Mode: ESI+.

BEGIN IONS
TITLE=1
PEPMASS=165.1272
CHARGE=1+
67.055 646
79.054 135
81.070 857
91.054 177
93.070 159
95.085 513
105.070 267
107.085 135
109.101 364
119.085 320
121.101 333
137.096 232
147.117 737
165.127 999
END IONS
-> The ion is C11H17O+. Eluted at 7.2 min.
Annotated peaks: 67.055 C5H7+ (C6H10O lost) | 79.054 C6H7+ (C5H10O lost) | 81.070 C6H9+ (C5H8O lost) | 91.054 C7H7+ (C4H10O lost) | 93.070 C7H9+ (C4H8O lost) | 95.085 C7H11+ (C4H6O lost) | 105.070 C8H9+ (C3H8O lost) | 107.085 C8H11+ (C3H6O lost) | 109.101 C8H13+ (C3H4O lost) | 119.085 C9H11+ (C2H6O lost) | 121.101 C9H13+ (C2H4O lost) | 137.096 C9H13O+ (C2H4 lost) | 147.117 C11H15+ (H2O lost) | 165.127 C11H17O+ (precursor)

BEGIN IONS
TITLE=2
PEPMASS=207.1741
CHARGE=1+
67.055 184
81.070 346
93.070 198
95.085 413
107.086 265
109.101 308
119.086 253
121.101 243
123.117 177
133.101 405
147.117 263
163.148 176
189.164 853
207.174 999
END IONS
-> The ion is C14H23O+. Eluted at 7.2 min.
Annotated peaks: 67.055 C5H7+ | 81.070 C6H9+ | 93.070 C7H9+ | 95.085 C7H11+ | 107.086 C8H11+ | 109.101 C8H13+ (C6H10O lost) | 119.086 C9H11+ (C5H12O lost) | 121.101 C9H13+ (C5H10O lost) | 123.117 C9H15+ (C5H8O lost) | 133.101 C10H13+ (C4H10O lost) | 147.117 C11H15+ (C3H8O lost) | 163.148 C12H19+ (C2H4O lost) | 189.164 C14H21+ (H2O lost) | 207.174 C14H23O+ (precursor)

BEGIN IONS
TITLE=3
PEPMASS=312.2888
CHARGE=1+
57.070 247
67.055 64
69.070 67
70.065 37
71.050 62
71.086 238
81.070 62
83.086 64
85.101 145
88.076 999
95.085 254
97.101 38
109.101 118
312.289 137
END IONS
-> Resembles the [M+H]+ spectrum of Pentadecanoyl Ethanolamide (CCCCCCCCCCCCCCC(=O)NCCO, m/z 286.2741); the precursor differs by +C2H2. Likely C19H37NO2, observed as [M+H]+. Likely change: C2H2 more (two carbons and a double bond). The link is tentative. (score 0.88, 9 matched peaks). Eluted at 7.9 min.
Annotated peaks: 57.070 C4H9+ | 67.055 C5H7+ | 69.070 C5H9+ | 71.086 C5H11+ | 81.070 C6H9+ | 83.086 C6H11+ | 85.101 C6H13+ | 88.076 C4H10NO+ | 95.085 C7H11+ | 97.101 C7H13+ | 109.101 C8H13+ | 312.289 C19H38NO2+ (precursor)

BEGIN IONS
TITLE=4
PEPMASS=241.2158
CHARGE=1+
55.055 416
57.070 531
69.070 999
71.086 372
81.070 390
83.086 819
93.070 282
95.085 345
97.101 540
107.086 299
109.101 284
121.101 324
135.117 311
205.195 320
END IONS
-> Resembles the [M+H-H2O]+ spectrum of 16-hydroxypalmitic acid (O=C(O)CCCCCCCCCCCCCCCO, m/z 255.2319); the precursor differs by -CH2. That gives C15H29O2+. Eluted at 7.0 min.
Annotated peaks: 55.055 C4H7+ | 57.070 C4H9+ | 69.070 C5H9+ | 71.086 C5H11+ | 81.070 C6H9+ | 83.086 C6H11+ | 93.070 C7H9+ | 95.085 C7H11+ | 97.101 C7H13+ | 107.086 C8H11+ | 109.101 C8H13+ | 121.101 C9H13+ | 205.195 C15H25+ (2 H2O lost)

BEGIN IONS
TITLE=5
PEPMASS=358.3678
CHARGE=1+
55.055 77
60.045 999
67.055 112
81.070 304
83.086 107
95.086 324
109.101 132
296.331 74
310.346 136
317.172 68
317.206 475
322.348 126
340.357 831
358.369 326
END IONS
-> C22H48NO2+; most likely C22H47NO2 as [M+H]+. No structure assigned. Eluted at 7.4 min.
Annotated peaks: 55.055 C4H7+ | 60.045 C2H6NO+ | 67.055 C5H7+ | 81.070 C6H9+ | 83.086 C6H11+ | 95.086 C7H11+ | 109.101 C8H13+ | 296.331 C20H42N+ (C2H6O2 lost) | 310.346 C21H44N+ (CH4O2 lost) | 322.348 C22H44N+ (2 H2O lost) | 340.357 C22H46NO+ (H2O lost) | 358.369 C22H48NO2+ (precursor)

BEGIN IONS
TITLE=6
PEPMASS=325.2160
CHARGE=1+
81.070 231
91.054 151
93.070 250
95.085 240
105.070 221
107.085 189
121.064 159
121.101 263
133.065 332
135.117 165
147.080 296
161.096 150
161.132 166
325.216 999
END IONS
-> The ion is C22H29O2+. Eluted at 7.9 min.
Annotated peaks: 81.070 C6H9+ | 91.054 C7H7+ | 93.070 C7H9+ | 95.085 C7H11+ | 105.070 C8H9+ | 107.085 C8H11+ | 121.064 C8H9O+ | 121.101 C9H13+ | 133.065 C9H9O+ | 135.117 C10H15+ | 147.080 C10H11O+ | 161.096 C11H13O+ | 161.132 C12H17+ | 325.216 C22H29O2+ (precursor)

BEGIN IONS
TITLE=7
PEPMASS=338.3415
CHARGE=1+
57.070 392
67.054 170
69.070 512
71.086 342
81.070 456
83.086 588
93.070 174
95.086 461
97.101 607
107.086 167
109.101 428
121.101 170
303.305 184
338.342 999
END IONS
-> C22H43NO, seen as [M+H]+: FA 22:1 amide. Eluted at 7.7 min.
Annotated peaks: 57.070 C4H9+ | 67.054 C5H7+ | 69.070 C5H9+ | 71.086 C5H11+ | 81.070 C6H9+ | 83.086 C6H11+ | 93.070 C7H9+ | 95.086 C7H11+ | 97.101 C7H13+ | 107.086 C8H11+ | 109.101 C8H13+ | 121.101 C9H13+ | 338.342 C22H44NO+ (precursor)

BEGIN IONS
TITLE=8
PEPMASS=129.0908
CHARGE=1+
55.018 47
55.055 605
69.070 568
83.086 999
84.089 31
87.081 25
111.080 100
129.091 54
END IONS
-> C7H13O2+; most likely C7H12O2 as [M+H]+. No structure assigned. Eluted at 7.0 min.
Annotated peaks: 55.018 C3H3O+ (C4H10O lost) | 55.055 C4H7+ (C3H6O2 lost) | 69.070 C5H9+ (C2H4O2 lost) | 83.086 C6H11+ (CH2O2 lost) | 111.080 C7H11O+ (H2O lost) | 129.091 C7H13O2+ (precursor)
Ranked candidates for C7H12O2 [M+H]+: CCC1CCCC(=O)O1, p=4% | 4-butan-2-yloxetan-2-one, CCC(C)C1CC(=O)O1, p=4% | CC1CCC(=O)OC1C, p=4% | not listed, p=88%

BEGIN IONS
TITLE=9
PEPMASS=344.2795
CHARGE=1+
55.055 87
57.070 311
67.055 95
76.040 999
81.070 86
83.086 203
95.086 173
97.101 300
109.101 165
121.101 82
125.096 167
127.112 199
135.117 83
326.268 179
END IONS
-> The ion is C19H38NO4+. Eluted at 6.8 min.
Annotated peaks: 55.055 C4H7+ | 57.070 C4H9+ | 67.055 C5H7+ | 76.040 C2H6NO2+ | 81.070 C6H9+ | 83.086 C6H11+ | 95.086 C7H11+ | 97.101 C7H13+ | 109.101 C8H13+ | 121.101 C9H13+ | 125.096 C8H13O+ | 127.112 C8H15O+ | 135.117 C10H15+ | 326.268 C19H36NO3+ (H2O lost)

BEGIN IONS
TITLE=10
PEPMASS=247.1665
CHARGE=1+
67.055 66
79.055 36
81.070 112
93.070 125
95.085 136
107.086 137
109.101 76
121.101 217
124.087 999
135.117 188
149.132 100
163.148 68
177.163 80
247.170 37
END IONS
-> The ion is C12H19N6+. Eluted at 8.0 min.
Annotated peaks: 67.055 C5H7+ | 81.070 C6H9+ | 93.070 C7H9+ | 95.085 C7H11+ | 107.086 C8H11+ | 109.101 C8H13+ | 124.087 C6H10N3+

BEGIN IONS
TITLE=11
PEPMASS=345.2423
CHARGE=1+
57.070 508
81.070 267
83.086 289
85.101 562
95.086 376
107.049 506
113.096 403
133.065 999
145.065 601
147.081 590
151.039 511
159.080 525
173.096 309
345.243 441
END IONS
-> The ion is C22H33O3+. Eluted at 6.5 min.
Annotated peaks: 57.070 C4H9+ | 81.070 C6H9+ | 83.086 C6H11+ | 85.101 C6H13+ | 95.086 C7H11+ | 107.049 C7H7O+ | 113.096 C7H13O+ | 133.065 C9H9O+ | 145.065 C10H9O+ | 147.081 C10H11O+ | 151.039 C8H7O3+ | 159.080 C11H11O+ | 173.096 C12H13O+ | 345.243 C22H33O3+ (precursor)

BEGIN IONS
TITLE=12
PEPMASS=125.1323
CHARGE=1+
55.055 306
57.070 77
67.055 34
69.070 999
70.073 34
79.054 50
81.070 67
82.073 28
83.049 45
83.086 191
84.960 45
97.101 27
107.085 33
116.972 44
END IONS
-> The ion is C9H17+. Eluted at 7.2 min.
Annotated peaks: 55.055 C4H7+ (C5H10 lost) | 57.070 C4H9+ (C5H8 lost) | 69.070 C5H9+ (C4H8 lost) | 81.070 C6H9+ (C3H8 lost) | 83.086 C6H11+ (C3H6 lost)

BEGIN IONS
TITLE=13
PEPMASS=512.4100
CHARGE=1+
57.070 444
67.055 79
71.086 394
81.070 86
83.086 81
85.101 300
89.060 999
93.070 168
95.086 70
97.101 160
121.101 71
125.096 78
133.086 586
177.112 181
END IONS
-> Ion C33H54NO3+; neutral C33H50O3, RDBE 9; structure open. Eluted at 6.7 min.
Annotated peaks: 57.070 C4H9+ | 67.055 C5H7+ | 71.086 C5H11+ | 81.070 C6H9+ | 83.086 C6H11+ | 85.101 C6H13+ | 93.070 C7H9+ | 95.086 C7H11+ | 97.101 C7H13+ | 121.101 C9H13+ | 125.096 C8H13O+

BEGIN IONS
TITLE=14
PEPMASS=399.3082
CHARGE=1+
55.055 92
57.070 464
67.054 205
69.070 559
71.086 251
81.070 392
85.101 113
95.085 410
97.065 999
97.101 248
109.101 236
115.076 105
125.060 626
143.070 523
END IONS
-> Tentative composition C23H43O5+. Eluted at 8.4 min.
Annotated peaks: 55.055 C4H7+ | 57.070 C4H9+ | 67.054 C5H7+ | 69.070 C5H9+ | 71.086 C5H11+ | 81.070 C6H9+ | 85.101 C6H13+ | 95.085 C7H11+ | 97.065 C6H9O+ | 97.101 C7H13+ | 109.101 C8H13+ | 115.076 C6H11O2+ | 125.060 C7H9O2+ | 143.070 C7H11O3+

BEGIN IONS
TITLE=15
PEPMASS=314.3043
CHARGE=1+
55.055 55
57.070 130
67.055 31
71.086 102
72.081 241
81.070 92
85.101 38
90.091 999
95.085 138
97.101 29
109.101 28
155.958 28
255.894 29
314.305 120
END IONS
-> Level 3: related to the [M+H]+ ion of Pentadecanoyl Ethanolamide, CCCCCCCCCCCCCCC(=O)NCCO, with +C2H4 (+28.0313 Da). Formula C19H39NO2, [M+H]+. Likely change: C2H4 more (chain two carbons longer, or two methyls). The scaffold is a hypothesis. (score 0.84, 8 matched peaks). Eluted at 7.2 min.
Annotated peaks: 55.055 C4H7+ | 57.070 C4H9+ | 67.055 C5H7+ | 71.086 C5H11+ | 81.070 C6H9+ | 85.101 C6H13+ | 90.091 C4H12NO+ | 95.085 C7H11+ | 97.101 C7H13+ | 109.101 C8H13+ | 314.305 C19H40NO2+ (precursor)

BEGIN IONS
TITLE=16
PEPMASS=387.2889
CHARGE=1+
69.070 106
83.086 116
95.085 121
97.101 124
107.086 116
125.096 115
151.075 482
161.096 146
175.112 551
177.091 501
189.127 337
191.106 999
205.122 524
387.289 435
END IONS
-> Tentative composition C25H39O3+. Possibly formed in the source. Eluted at 7.4 min.
Annotated peaks: 69.070 C5H9+ | 83.086 C6H11+ | 95.085 C7H11+ | 97.101 C7H13+ | 107.086 C8H11+ | 125.096 C8H13O+ | 151.075 C9H11O2+ | 161.096 C11H13O+ | 175.112 C12H15O+ | 177.091 C11H13O2+ | 189.127 C13H17O+ | 191.106 C12H15O2+ | 205.122 C13H17O2+ | 387.289 C25H39O3+ (precursor)

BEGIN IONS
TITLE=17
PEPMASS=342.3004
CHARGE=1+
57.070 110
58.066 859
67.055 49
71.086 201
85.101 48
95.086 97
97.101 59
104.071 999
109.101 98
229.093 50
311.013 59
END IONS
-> C20H40NO3+; most likely C20H39NO3 as [M+H]+. No structure assigned. Eluted at 7.7 min.
Annotated peaks: 57.070 C4H9+ | 58.066 C3H8N+ | 67.055 C5H7+ | 71.086 C5H11+ | 85.101 C6H13+ | 95.086 C7H11+ | 97.101 C7H13+ | 104.071 C4H10NO2+ | 109.101 C8H13+

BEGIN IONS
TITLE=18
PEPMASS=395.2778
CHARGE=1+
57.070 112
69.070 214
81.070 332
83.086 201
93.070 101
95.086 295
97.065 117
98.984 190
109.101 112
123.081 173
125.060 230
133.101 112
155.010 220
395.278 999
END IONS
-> Tentative composition C23H39O5+. This ion alone may not settle the call. Eluted at 6.7 min.
Annotated peaks: 57.070 C4H9+ | 69.070 C5H9+ | 81.070 C6H9+ | 83.086 C6H11+ | 93.070 C7H9+ | 95.086 C7H11+ | 97.065 C6H9O+ | 109.101 C8H13+ | 123.081 C8H11O+ | 125.060 C7H9O2+ | 133.101 C10H13+ | 395.278 C23H39O5+ (precursor)

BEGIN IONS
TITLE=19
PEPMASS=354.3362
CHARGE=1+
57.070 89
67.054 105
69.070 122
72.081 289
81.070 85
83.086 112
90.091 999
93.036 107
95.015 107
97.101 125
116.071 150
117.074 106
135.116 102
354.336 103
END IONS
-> C22H44NO2+; most likely C22H43NO2 as [M+H]+. No structure assigned. Eluted at 7.9 min.
Annotated peaks: 57.070 C4H9+ | 67.054 C5H7+ | 69.070 C5H9+ | 72.081 C4H10N+ | 81.070 C6H9+ | 83.086 C6H11+ | 90.091 C4H12NO+ | 97.101 C7H13+ | 116.071 C5H10NO2+ | 354.336 C22H44NO2+ (precursor)
Ranked candidates for C22H43NO2 [M+H]+: N-(4-hydroxybutyl)octadec-9-enamide, CCCCCCCCC=CCCCCCCCC(=O)NCCCCO, p=13% | not listed, p=87%

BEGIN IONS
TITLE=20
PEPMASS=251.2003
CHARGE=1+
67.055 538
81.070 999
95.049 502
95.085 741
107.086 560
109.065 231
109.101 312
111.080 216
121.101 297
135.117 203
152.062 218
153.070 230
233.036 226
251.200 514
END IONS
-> The ion is C16H27O2+. Eluted at 7.5 min.
Annotated peaks: 67.055 C5H7+ | 81.070 C6H9+ | 95.049 C6H7O+ | 95.085 C7H11+ | 107.086 C8H11+ | 109.065 C7H9O+ | 109.101 C8H13+ | 111.080 C7H11O+ | 121.101 C9H13+ | 135.117 C10H15+ | 251.200 C16H27O2+ (precursor)

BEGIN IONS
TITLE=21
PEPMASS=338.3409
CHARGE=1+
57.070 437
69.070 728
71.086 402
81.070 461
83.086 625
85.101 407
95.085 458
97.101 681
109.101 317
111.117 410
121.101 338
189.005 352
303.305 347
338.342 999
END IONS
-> Lipid FA 22:1 amide (C22H43NO, [M+H]+), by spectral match. The chain is known only by its carbons and double bonds. Eluted at 8.3 min.
Annotated peaks: 57.070 C4H9+ | 69.070 C5H9+ | 71.086 C5H11+ | 81.070 C6H9+ | 83.086 C6H11+ | 85.101 C6H13+ | 95.085 C7H11+ | 97.101 C7H13+ | 109.101 C8H13+ | 111.117 C8H15+ | 121.101 C9H13+ | 303.305 C22H39+ (H2O + NH3 lost) | 338.342 C22H44NO+ (precursor)

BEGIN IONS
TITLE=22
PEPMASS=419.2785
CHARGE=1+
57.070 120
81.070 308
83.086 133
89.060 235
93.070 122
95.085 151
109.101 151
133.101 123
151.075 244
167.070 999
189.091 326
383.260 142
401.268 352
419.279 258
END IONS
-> The ion is C25H39O5+. Eluted at 7.1 min.
Annotated peaks: 57.070 C4H9+ | 81.070 C6H9+ | 83.086 C6H11+ | 93.070 C7H9+ | 95.085 C7H11+ | 109.101 C8H13+ | 133.101 C10H13+ | 151.075 C9H11O2+ | 167.070 C9H11O3+ | 189.091 C12H13O2+ | 383.260 C25H35O3+ (2 H2O lost) | 401.268 C25H37O4+ (H2O lost) | 419.279 C25H39O5+ (precursor)

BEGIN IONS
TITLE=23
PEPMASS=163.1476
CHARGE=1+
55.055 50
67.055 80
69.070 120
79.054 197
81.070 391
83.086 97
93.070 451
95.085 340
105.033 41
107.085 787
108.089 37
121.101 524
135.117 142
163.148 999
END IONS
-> The ion is C12H19+. Possibly formed in the source. Eluted at 6.9 min.
Annotated peaks: 55.055 C4H7+ | 67.055 C5H7+ (C7H12 lost) | 69.070 C5H9+ (C7H10 lost) | 79.054 C6H7+ (C6H12 lost) | 81.070 C6H9+ (C6H10 lost) | 83.086 C6H11+ (C6H8 lost) | 93.070 C7H9+ (C5H10 lost) | 95.085 C7H11+ (C5H8 lost) | 107.085 C8H11+ (C4H8 lost) | 121.101 C9H13+ (C3H6 lost) | 135.117 C10H15+ (C2H4 lost) | 163.148 C12H19+ (precursor)

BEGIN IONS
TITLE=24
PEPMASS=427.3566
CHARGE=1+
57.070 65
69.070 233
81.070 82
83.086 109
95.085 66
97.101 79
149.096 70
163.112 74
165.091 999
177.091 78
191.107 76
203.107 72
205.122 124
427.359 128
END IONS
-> The ion is C29H47O2+. Eluted at 8.1 min.
Annotated peaks: 57.070 C4H9+ | 69.070 C5H9+ | 81.070 C6H9+ | 83.086 C6H11+ | 95.085 C7H11+ | 97.101 C7H13+ | 149.096 C10H13O+ | 163.112 C11H15O+ | 165.091 C10H13O2+ | 177.091 C11H13O2+ | 191.107 C12H15O2+ | 203.107 C13H15O2+ | 205.122 C13H17O2+ | 427.359 C29H47O2+ (precursor)

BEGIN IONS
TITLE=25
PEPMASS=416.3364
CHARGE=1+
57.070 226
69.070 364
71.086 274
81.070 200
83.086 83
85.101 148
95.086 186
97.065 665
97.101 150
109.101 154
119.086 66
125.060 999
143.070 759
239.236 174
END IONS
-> C23H46NO5+; most likely C23H42O5 as [M+NH4]+. No structure assigned. Eluted at 8.4 min.
Annotated peaks: 57.070 C4H9+ | 69.070 C5H9+ | 71.086 C5H11+ | 81.070 C6H9+ | 83.086 C6H11+ | 85.101 C6H13+ | 95.086 C7H11+ | 97.065 C6H9O+ | 97.101 C7H13+ | 109.101 C8H13+ | 119.086 C9H11+ | 125.060 C7H9O2+ | 143.070 C7H11O3+

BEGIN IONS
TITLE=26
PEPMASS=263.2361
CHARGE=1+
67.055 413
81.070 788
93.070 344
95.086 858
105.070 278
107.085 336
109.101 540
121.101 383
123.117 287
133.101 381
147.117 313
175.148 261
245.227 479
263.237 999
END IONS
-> The ion is C18H31O+. Eluted at 6.4 min.
Annotated peaks: 67.055 C5H7+ | 81.070 C6H9+ | 93.070 C7H9+ | 95.086 C7H11+ | 105.070 C8H9+ | 107.085 C8H11+ | 109.101 C8H13+ | 121.101 C9H13+ | 123.117 C9H15+ | 133.101 C10H13+ | 147.117 C11H15+ | 175.148 C13H19+ (C5H12O lost) | 245.227 C18H29+ (H2O lost) | 263.237 C18H31O+ (precursor)

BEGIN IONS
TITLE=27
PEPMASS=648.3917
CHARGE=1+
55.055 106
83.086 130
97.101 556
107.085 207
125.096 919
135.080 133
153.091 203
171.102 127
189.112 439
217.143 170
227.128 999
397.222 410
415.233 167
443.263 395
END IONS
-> C32H58NO12+; most likely C32H54O12 as [M+NH4]+. No structure assigned. Eluted at 6.4 min.
Annotated peaks: 55.055 C4H7+ | 83.086 C6H11+ | 97.101 C7H13+ | 107.085 C8H11+ | 125.096 C8H13O+ | 135.080 C9H11O+ | 153.091 C9H13O2+ | 171.102 C9H15O3+ | 189.112 C9H17O4+ | 217.143 C11H21O4+ | 227.128 C12H19O4+ | 397.222 C21H33O7+ | 415.233 C21H35O8+ | 443.263 C23H39O8+

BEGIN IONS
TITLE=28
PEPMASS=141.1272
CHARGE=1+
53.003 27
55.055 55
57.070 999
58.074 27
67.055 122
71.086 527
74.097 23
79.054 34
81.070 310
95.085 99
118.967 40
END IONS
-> The ion is C9H17O+. Eluted at 7.2 min.
Annotated peaks: 55.055 C4H7+ (C5H10O lost) | 57.070 C4H9+ (C5H8O lost) | 67.055 C5H7+ (C4H10O lost) | 71.086 C5H11+ (C4H6O lost) | 81.070 C6H9+ (C3H8O lost) | 95.085 C7H11+ (C2H6O lost)

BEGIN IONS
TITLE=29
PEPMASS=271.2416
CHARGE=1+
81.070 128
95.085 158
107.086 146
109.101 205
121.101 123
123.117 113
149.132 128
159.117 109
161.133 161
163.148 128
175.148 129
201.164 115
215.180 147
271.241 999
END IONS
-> The ion is C20H31+. Eluted at 6.4 min.
Annotated peaks: 81.070 C6H9+ | 95.085 C7H11+ | 107.086 C8H11+ | 109.101 C8H13+ | 121.101 C9H13+ | 123.117 C9H15+ | 149.132 C11H17+ | 159.117 C12H15+ | 161.133 C12H17+ | 163.148 C12H19+ | 175.148 C13H19+ (C7H12 lost) | 201.164 C15H21+ (C5H10 lost) | 215.180 C16H23+ (C4H8 lost) | 271.241 C20H31+ (precursor)

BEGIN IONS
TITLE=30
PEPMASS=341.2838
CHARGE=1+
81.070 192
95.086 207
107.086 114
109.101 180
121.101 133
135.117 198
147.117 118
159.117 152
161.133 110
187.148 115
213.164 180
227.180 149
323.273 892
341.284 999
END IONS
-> The ion is C24H37O+. Eluted at 6.7 min.
Annotated peaks: 81.070 C6H9+ | 95.086 C7H11+ | 107.086 C8H11+ | 109.101 C8H13+ | 121.101 C9H13+ | 135.117 C10H15+ | 147.117 C11H15+ | 159.117 C12H15+ | 161.133 C12H17+ | 187.148 C14H19+ | 213.164 C16H21+ | 227.180 C17H23+ | 323.273 C24H35+ (H2O lost) | 341.284 C24H37O+ (precursor)
Ranked candidates: CC(CCC=O)C1CCC2C3CCC4CC(O)CCC4(C)C3=CCC12C as [M+H-H2O]+, p=4% | CC(=O)CCCC1CCC2C3CC=C4CC(O)CCC4(C)C3CCC12C as [M+H-H2O]+, p=3% | Lithocholic acid, CC(CCC(=O)O)C1CCC2C3CCC4CC(O)CCC4(C)C3CCC12C as [M+H-2H2O]+, p=3% | not listed, p=90%

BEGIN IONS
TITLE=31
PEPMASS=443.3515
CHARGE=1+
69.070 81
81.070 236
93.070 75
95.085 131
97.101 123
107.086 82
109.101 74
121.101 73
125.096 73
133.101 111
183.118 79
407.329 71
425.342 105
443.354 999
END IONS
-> The ion is C29H47O3+. Eluted at 7.6 min.
Annotated peaks: 69.070 C5H9+ | 81.070 C6H9+ | 93.070 C7H9+ | 95.085 C7H11+ | 97.101 C7H13+ | 107.086 C8H11+ | 109.101 C8H13+ | 121.101 C9H13+ | 125.096 C8H13O+ | 133.101 C10H13+ | 183.118 C14H15+ | 425.342 C29H45O2+ (H2O lost) | 443.354 C29H47O3+ (precursor)

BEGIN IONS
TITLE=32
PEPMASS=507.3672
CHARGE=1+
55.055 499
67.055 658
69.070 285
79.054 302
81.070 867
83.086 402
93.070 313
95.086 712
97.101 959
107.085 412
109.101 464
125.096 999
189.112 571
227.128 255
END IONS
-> The ion is C30H51O6+. Eluted at 7.1 min.
Annotated peaks: 55.055 C4H7+ | 67.055 C5H7+ | 69.070 C5H9+ | 79.054 C6H7+ | 81.070 C6H9+ | 83.086 C6H11+ | 93.070 C7H9+ | 95.086 C7H11+ | 97.101 C7H13+ | 107.085 C8H11+ | 109.101 C8H13+ | 125.096 C8H13O+ | 189.112 C9H17O4+ | 227.128 C12H19O4+

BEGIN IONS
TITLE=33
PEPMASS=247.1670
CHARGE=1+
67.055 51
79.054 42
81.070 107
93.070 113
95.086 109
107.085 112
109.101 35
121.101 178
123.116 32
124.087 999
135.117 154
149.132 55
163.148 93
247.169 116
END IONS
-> The ion is C12H19N6+. Eluted at 7.5 min.
Annotated peaks: 67.055 C5H7+ | 79.054 C6H7+ | 81.070 C6H9+ | 93.070 C7H9+ | 95.086 C7H11+ | 107.085 C8H11+ | 124.087 C6H10N3+ | 247.169 C12H19N6+ (precursor)

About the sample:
Source: Homo sapiens
MS platform: Q Exactive
Sample: treatment: baseline (normal sleep); extract: ethanol-water (9:1); method: C18 reverse phase, positive mode, Q Exactive; material: stool; time: visit 1
Data set: ONR Primary - Stool
Repository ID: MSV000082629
